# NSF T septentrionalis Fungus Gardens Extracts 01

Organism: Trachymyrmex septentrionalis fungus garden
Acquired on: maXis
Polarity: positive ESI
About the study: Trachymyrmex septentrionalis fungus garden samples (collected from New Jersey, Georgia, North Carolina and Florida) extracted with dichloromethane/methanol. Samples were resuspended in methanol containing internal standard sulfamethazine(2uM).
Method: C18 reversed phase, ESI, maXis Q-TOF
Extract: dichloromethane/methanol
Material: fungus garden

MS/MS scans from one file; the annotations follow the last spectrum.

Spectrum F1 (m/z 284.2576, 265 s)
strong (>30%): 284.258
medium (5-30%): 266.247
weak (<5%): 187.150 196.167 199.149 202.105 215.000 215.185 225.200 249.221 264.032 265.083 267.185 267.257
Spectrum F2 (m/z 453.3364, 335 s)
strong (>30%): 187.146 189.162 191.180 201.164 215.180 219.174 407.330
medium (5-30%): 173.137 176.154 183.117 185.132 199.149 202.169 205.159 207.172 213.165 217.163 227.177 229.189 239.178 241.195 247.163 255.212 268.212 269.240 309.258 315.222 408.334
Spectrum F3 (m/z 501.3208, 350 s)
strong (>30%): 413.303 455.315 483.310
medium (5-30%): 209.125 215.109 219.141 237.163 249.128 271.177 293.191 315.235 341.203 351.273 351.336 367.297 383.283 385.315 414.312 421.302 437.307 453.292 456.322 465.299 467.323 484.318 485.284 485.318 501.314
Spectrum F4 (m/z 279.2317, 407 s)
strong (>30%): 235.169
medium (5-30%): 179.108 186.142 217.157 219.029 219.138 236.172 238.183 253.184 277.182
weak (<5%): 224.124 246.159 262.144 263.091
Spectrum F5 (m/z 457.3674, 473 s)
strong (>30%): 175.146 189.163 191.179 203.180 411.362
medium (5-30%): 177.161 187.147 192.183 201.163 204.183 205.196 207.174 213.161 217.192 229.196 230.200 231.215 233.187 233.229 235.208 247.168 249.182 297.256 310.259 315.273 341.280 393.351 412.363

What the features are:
F1 (284.2576): Composition C17H34NO2+; not identified further. Estimated probability 0.94.
Assigned peaks: 249.221 C17H29O+ (H2O + NH3 lost); 266.247 C17H32NO+ (H2O lost); 284.258 precursor
F2 (453.3364): Composition C30H45O3+; not identified further. Estimated probability 1.00.
Assigned peaks: 183.117 C14H15+; 185.132 C14H17+; 191.180 C14H23+; 201.164 C15H21+; 205.159 C14H21O+; 215.180 C16H23+; 219.174 C15H23O+; 239.178 C18H23+; 241.195 C18H25+; 255.212 C19H27+; 309.258 C23H33+; 407.330 C29H43O+ (CH2O2 lost)
F3 (501.3208): Composition C30H45O6+; not identified further.
Assigned peaks: 237.163 C18H21+; 249.128 C18H17O+; 293.191 C21H25O+; 351.273 C18H39O6+; 367.297 C26H39O+; 413.303 C27H41O3+ (C3H4O3 lost); 437.307 C29H41O3+ (CH2O2 + H2O lost); 455.315 C29H43O4+ (CH2O2 lost); 456.322 C29H44O4+•; 465.299 C30H41O4+ (2 H2O lost); 483.310 C30H43O5+ (H2O lost); 484.318 C30H44O5+•
F4 (279.2317): Composition C18H31O2+; not identified further.
Assigned peaks: 235.169 C15H23O2+ (C3H8 lost)
F5 (457.3674): Ion C30H49O3+, likely [M+H]+ of C30H48O3; structure open.
Assigned peaks: 189.163 C14H21+; 191.179 C14H23+; 201.163 C15H21+; 203.180 C15H23+; 207.174 C14H23O+; 247.168 C16H23O2+; 297.256 C22H33+; 393.351 C29H45+ (CH2O2 + H2O lost); 411.362 C29H47O+ (CH2O2 lost)
